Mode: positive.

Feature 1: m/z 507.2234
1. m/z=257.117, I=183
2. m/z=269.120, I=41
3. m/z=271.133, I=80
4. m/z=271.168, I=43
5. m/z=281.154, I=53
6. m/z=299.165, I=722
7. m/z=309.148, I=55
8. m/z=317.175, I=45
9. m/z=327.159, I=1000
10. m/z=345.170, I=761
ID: Ion formula C26H35O10+; adduct and structure open. Confidence 0.96. RT = 4.1 min.
Peaks:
345.170 = C20H25O5+
327.159 = C20H23O4+
317.175 = C19H25O4+
309.148 = C20H21O3+
299.165 = C19H23O3+
281.154 = C19H21O2+
271.133 = C17H19O3+
257.117 = C16H17O3+

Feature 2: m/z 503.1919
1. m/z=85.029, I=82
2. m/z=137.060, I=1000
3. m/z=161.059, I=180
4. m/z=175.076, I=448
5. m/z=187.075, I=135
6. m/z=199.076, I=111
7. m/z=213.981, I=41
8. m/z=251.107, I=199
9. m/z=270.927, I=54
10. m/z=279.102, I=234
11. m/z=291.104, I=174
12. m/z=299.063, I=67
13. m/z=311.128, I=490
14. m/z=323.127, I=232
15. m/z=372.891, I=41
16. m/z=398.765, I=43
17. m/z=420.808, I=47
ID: Ion formula C26H31O10+; adduct and structure open. Confidence 1.00. RT = 4.1 min.
Peaks:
323.127 = C20H19O4+
311.128 = C19H19O4+
279.102 = C18H15O3+
251.107 = C17H15O2+
199.076 = C13H11O2+
187.075 = C12H11O2+
175.076 = C11H11O2+
161.059 = C10H9O2+
137.060 = C8H9O2+
85.029 = C4H5O2+

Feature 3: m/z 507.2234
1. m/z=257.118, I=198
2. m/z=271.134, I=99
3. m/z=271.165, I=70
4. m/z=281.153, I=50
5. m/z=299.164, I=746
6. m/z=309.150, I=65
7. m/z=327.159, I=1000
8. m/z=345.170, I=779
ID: Ion formula C26H35O10+; adduct and structure open. Confidence 0.96. RT = 4.1 min.
Peaks:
345.170 = C20H25O5+
327.159 = C20H23O4+
309.150 = C20H21O3+
299.164 = C19H23O3+
281.153 = C19H21O2+
271.134 = C17H19O3+
257.118 = C16H17O3+

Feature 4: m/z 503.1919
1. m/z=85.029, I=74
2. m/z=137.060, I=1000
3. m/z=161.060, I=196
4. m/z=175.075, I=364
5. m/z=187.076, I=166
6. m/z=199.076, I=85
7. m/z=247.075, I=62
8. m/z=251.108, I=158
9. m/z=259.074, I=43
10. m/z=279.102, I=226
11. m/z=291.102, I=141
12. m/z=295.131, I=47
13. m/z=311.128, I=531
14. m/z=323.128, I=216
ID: Ion formula C26H31O10+; adduct and structure open. Confidence 1.00. RT = 4.1 min.
Peaks:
323.128 = C20H19O4+
311.128 = C19H19O4+
291.102 = C19H15O3+
279.102 = C18H15O3+
251.108 = C17H15O2+
247.075 = C17H11O2+
199.076 = C13H11O2+
187.076 = C12H11O2+
175.075 = C11H11O2+
161.060 = C10H9O2+
137.060 = C8H9O2+
85.029 = C4H5O2+

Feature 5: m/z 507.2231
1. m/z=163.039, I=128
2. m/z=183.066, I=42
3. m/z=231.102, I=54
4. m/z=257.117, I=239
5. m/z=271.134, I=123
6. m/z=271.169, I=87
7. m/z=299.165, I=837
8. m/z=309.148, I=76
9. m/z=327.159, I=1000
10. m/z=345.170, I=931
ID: Ion formula C26H35O10+; adduct and structure open. Confidence 0.96. RT = 4.2 min.
Peaks:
345.170 = C20H25O5+
327.159 = C20H23O4+
309.148 = C20H21O3+
299.165 = C19H23O3+
271.169 = C18H23O2+
271.134 = C17H19O3+
257.117 = C16H17O3+
231.102 = C14H15O3+
183.066 = C9H11O4+
163.039 = C9H7O3+

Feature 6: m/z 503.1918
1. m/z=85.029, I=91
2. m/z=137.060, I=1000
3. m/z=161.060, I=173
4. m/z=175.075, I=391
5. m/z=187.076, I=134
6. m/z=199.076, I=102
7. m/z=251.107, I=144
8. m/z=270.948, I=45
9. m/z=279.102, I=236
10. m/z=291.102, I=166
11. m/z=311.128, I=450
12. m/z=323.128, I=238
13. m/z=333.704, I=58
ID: Ion formula C26H31O10+; adduct and structure open. Confidence 1.00. RT = 4.2 min.
Peaks:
323.128 = C20H19O4+
311.128 = C19H19O4+
291.102 = C19H15O3+
279.102 = C18H15O3+
251.107 = C17H15O2+
199.076 = C13H11O2+
187.076 = C12H11O2+
175.075 = C11H11O2+
161.060 = C10H9O2+
137.060 = C8H9O2+
85.029 = C4H5O2+

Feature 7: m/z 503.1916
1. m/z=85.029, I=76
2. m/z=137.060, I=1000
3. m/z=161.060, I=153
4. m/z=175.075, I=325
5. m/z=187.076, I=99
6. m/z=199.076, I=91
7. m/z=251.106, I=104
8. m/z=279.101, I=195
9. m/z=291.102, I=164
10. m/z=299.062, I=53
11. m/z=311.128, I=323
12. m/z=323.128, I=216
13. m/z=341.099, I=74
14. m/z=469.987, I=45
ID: Ion formula C26H31O10+; adduct and structure open. Confidence 1.00. RT = 4.2 min.
Peaks:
323.128 = C20H19O4+
311.128 = C19H19O4+
291.102 = C19H15O3+
279.101 = C18H15O3+
251.106 = C17H15O2+
199.076 = C13H11O2+
187.076 = C12H11O2+
175.075 = C11H11O2+
161.060 = C10H9O2+
137.060 = C8H9O2+
85.029 = C4H5O2+

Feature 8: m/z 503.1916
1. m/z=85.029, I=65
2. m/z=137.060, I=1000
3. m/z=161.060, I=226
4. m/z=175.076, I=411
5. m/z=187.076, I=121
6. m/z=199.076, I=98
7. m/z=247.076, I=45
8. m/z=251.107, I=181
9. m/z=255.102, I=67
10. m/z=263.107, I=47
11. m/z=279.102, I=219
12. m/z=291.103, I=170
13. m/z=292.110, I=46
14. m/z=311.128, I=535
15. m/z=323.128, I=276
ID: Ion formula C26H31O10+; adduct and structure open. Confidence 1.00. RT = 4.3 min.
Peaks:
323.128 = C20H19O4+
311.128 = C19H19O4+
291.103 = C19H15O3+
279.102 = C18H15O3+
263.107 = C18H15O2+
255.102 = C16H15O3+
251.107 = C17H15O2+
247.076 = C17H11O2+
199.076 = C13H11O2+
187.076 = C12H11O2+
175.076 = C11H11O2+
161.060 = C10H9O2+
137.060 = C8H9O2+
85.029 = C4H5O2+

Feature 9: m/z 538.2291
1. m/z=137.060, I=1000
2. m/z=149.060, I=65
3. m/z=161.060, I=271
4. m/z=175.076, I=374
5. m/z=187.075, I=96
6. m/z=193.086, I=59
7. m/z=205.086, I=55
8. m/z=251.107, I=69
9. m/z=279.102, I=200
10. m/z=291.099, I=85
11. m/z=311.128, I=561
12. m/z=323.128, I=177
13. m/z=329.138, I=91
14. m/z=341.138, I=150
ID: C26H32O11, [M+NH4]+: Dehydrodiconiferyl alcohol 4-O-beta-D-glucopyranoside or an isomer (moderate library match). COc1cc(C2Oc3c(OC)cc(C=CCO)cc3C2CO)ccc1OC1OC(CO)C(O)C(O)C1O. Compound class: Phenylpropanoids and polyketides / 2-arylbenzofuran flavonoids. RT = 4.4 min.
Peaks:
341.138 = C20H21O5+
329.138 = C19H21O5+
311.128 = C19H19O4+
279.102 = C18H15O3+
251.107 = C17H15O2+
205.086 = C12H13O3+
193.086 = C11H13O3+
187.075 = C12H11O2+
175.076 = C11H11O2+
161.060 = C10H9O2+
149.060 = C9H9O2+
137.060 = C8H9O2+

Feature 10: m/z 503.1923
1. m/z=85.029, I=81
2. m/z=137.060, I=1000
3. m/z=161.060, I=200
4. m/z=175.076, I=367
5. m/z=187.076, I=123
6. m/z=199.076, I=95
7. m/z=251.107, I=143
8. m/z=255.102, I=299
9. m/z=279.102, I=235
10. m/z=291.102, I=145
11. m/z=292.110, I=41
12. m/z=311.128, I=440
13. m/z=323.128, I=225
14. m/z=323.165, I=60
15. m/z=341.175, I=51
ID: Ion formula C26H31O10+; adduct and structure open. Confidence 1.00. RT = 4.4 min.
Peaks:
341.175 = C21H25O4+
323.165 = C21H23O3+
323.128 = C20H19O4+
311.128 = C19H19O4+
291.102 = C19H15O3+
279.102 = C18H15O3+
255.102 = C16H15O3+
251.107 = C17H15O2+
199.076 = C13H11O2+
187.076 = C12H11O2+
175.076 = C11H11O2+
161.060 = C10H9O2+
137.060 = C8H9O2+
85.029 = C4H5O2+

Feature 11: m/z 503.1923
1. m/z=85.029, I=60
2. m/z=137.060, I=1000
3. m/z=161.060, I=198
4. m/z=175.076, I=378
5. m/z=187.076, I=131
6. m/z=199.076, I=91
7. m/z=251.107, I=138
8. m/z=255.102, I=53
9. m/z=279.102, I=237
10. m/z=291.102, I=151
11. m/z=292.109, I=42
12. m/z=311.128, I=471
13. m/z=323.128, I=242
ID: Ion formula C26H31O10+; adduct and structure open. Confidence 1.00. RT = 4.4 min.
Peaks:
323.128 = C20H19O4+
311.128 = C19H19O4+
291.102 = C19H15O3+
279.102 = C18H15O3+
255.102 = C16H15O3+
251.107 = C17H15O2+
199.076 = C13H11O2+
187.076 = C12H11O2+
175.076 = C11H11O2+
161.060 = C10H9O2+
137.060 = C8H9O2+
85.029 = C4H5O2+

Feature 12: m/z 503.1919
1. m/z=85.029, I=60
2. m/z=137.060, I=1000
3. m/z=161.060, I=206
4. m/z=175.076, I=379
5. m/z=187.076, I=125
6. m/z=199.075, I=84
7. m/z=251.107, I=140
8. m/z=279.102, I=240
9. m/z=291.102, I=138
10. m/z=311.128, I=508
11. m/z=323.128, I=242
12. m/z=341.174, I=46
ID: Ion formula C26H31O10+; adduct and structure open. Confidence 1.00. RT = 4.4 min.
Peaks:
341.174 = C21H25O4+
323.128 = C20H19O4+
311.128 = C19H19O4+
291.102 = C19H15O3+
279.102 = C18H15O3+
251.107 = C17H15O2+
199.075 = C13H11O2+
187.076 = C12H11O2+
175.076 = C11H11O2+
161.060 = C10H9O2+
137.060 = C8H9O2+
85.029 = C4H5O2+

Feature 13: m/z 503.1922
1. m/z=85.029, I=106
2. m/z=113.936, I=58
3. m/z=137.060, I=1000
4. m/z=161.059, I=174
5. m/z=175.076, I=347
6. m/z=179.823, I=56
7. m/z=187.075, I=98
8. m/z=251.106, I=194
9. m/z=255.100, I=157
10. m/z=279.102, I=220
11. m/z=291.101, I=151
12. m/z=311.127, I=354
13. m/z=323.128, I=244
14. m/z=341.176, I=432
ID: Ion formula C26H31O10+; adduct and structure open. Confidence 1.00. RT = 4.4 min.
Peaks:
341.176 = C21H25O4+
323.128 = C20H19O4+
311.127 = C19H19O4+
291.101 = C19H15O3+
279.102 = C18H15O3+
251.106 = C17H15O2+
187.075 = C12H11O2+
175.076 = C11H11O2+
161.059 = C10H9O2+
137.060 = C8H9O2+
85.029 = C4H5O2+

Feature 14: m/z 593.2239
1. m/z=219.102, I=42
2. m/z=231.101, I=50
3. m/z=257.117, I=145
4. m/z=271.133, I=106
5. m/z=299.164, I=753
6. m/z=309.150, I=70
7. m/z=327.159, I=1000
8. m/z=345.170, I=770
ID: Best ion formula, uncertain: C29H37O13+. Confidence 0.81. RT = 4.5 min.
Peaks:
345.170 = C20H25O5+
327.159 = C20H23O4+
309.150 = C20H21O3+
299.164 = C19H23O3+
271.133 = C17H19O3+
257.117 = C16H17O3+
231.101 = C14H15O3+
219.102 = C13H15O3+

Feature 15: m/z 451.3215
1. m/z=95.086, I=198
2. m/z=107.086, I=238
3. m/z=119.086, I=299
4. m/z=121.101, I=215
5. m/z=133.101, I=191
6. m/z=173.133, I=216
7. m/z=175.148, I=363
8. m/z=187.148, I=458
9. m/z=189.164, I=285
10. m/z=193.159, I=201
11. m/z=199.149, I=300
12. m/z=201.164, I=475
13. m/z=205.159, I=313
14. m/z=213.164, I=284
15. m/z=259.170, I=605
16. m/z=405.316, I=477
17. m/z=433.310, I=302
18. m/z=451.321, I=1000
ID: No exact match. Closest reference: Betulonic acid, C=C(C)C1CCC2(C(=O)O)CCC3(C)C(CCC4C5(C)CCC(=O)C(C)(C)C5CCC43C)C12 ([M+H]+ 455.3520), shifted by -4.0313 (-H4). Ion C30H43O3+, neutral C30H42O3. The formula is firmer than the structure. RT = 4.6 min.
Peaks:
451.321 = C30H43O3+ precursor
433.310 = C30H41O2+ (loss of H2O)
405.316 = C29H41O+ (loss of CH2O2)
259.170 = C17H23O2+
213.164 = C16H21+
201.164 = C15H21+
199.149 = C15H19+
189.164 = C14H21+
187.148 = C14H19+
175.148 = C13H19+
173.133 = C13H17+
133.101 = C10H13+
121.101 = C9H13+
119.086 = C9H11+
107.086 = C8H11+
95.086 = C7H11+

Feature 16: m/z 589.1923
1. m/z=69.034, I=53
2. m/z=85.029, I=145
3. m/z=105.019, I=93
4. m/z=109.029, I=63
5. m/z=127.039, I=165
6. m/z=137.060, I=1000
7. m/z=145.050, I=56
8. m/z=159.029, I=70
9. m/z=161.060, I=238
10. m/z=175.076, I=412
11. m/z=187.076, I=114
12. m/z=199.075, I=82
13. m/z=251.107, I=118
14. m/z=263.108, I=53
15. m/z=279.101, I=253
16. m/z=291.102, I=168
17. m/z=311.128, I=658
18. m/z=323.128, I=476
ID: Ion formula C29H33O13+; adduct and structure open. Confidence 0.99. RT = 4.6 min.
Peaks:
323.128 = C20H19O4+
311.128 = C19H19O4+
291.102 = C19H15O3+
279.101 = C18H15O3+
263.108 = C18H15O2+
251.107 = C17H15O2+
199.075 = C13H11O2+
187.076 = C12H11O2+
175.076 = C11H11O2+
161.060 = C10H9O2+
159.029 = C6H7O5+
145.050 = C6H9O4+
137.060 = C8H9O2+
127.039 = C6H7O3+
109.029 = C6H5O2+
105.019 = C3H5O4+
85.029 = C4H5O2+
69.034 = C4H5O+

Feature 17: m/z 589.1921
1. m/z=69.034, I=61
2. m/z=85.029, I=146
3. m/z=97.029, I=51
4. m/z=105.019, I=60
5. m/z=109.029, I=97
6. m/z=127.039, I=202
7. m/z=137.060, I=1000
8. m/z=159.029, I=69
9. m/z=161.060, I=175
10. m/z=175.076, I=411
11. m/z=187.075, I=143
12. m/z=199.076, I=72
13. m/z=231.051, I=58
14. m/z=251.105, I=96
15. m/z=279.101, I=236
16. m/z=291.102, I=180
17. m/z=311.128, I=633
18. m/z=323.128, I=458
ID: Ion formula C29H33O13+; adduct and structure open. Confidence 0.99. RT = 4.7 min.
Peaks:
323.128 = C20H19O4+
311.128 = C19H19O4+
291.102 = C19H15O3+
279.101 = C18H15O3+
231.051 = C9H11O7+
199.076 = C13H11O2+
187.075 = C12H11O2+
175.076 = C11H11O2+
161.060 = C10H9O2+
159.029 = C6H7O5+
137.060 = C8H9O2+
127.039 = C6H7O3+
109.029 = C6H5O2+
105.019 = C3H5O4+
97.029 = C5H5O2+
85.029 = C4H5O2+
69.034 = C4H5O+

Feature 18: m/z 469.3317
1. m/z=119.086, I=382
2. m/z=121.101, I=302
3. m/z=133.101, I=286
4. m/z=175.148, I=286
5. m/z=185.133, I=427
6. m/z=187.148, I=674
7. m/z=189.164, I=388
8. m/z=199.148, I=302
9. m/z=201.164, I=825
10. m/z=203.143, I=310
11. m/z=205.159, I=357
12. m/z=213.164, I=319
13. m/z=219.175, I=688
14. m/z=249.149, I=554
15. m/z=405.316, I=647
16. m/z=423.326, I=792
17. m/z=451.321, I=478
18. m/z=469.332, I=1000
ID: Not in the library, but it fragments like a known compound (C=C(C)C1CCC2(C(=O)O)CCC3(C)C(CCC4C5(C)CCC(=O)C(C)(C)C5C(O)CC43C)C12) offset by -2.0157 = -H2. That gives C30H44O4 ([M+H]+). Treat the relationship as a lead only. RT = 4.7 min.
Peaks:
469.332 = C30H45O4+ precursor
451.321 = C30H43O3+ (loss of H2O)
405.316 = C29H41O+ (loss of CH2O2 + H2O)
219.175 = C15H23O+
213.164 = C16H21+
205.159 = C14H21O+
203.143 = C14H19O+
201.164 = C15H21+
199.148 = C15H19+
189.164 = C14H21+
187.148 = C14H19+
185.133 = C14H17+
175.148 = C13H19+
133.101 = C10H13+
121.101 = C9H13+
119.086 = C9H11+

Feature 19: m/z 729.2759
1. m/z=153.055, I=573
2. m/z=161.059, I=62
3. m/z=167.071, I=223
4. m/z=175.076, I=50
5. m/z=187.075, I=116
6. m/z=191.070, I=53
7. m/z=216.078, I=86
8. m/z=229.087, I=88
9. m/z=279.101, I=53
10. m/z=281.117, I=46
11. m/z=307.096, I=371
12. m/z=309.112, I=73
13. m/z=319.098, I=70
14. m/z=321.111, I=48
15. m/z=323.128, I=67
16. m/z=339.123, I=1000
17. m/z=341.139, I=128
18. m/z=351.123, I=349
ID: Ion formula C37H45O15+; adduct and structure open. Confidence 0.92. RT = 4.7 min.
Peaks:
351.123 = C21H19O5+
341.139 = C20H21O5+
339.123 = C20H19O5+
323.128 = C20H19O4+
321.111 = C20H17O4+
319.098 = C20H15O4+
309.112 = C19H17O4+
307.096 = C19H15O4+
281.117 = C18H17O3+
279.101 = C18H15O3+
229.087 = C14H13O3+
191.070 = C11H11O3+
187.075 = C12H11O2+
175.076 = C11H11O2+
167.071 = C9H11O3+
161.059 = C10H9O2+
153.055 = C8H9O3+

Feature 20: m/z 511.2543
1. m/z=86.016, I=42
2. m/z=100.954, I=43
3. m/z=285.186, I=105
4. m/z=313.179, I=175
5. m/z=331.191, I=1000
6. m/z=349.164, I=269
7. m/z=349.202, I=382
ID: Ion formula C26H39O10+; adduct and structure open. Confidence 0.99. RT = 4.8 min.
Peaks:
349.202 = C20H29O5+
349.164 = C19H25O6+
331.191 = C20H27O4+
313.179 = C20H25O3+
285.186 = C19H25O2+

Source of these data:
Source: Harpagophytum procumbens
Instrument: Orbitrap Fusion
Sample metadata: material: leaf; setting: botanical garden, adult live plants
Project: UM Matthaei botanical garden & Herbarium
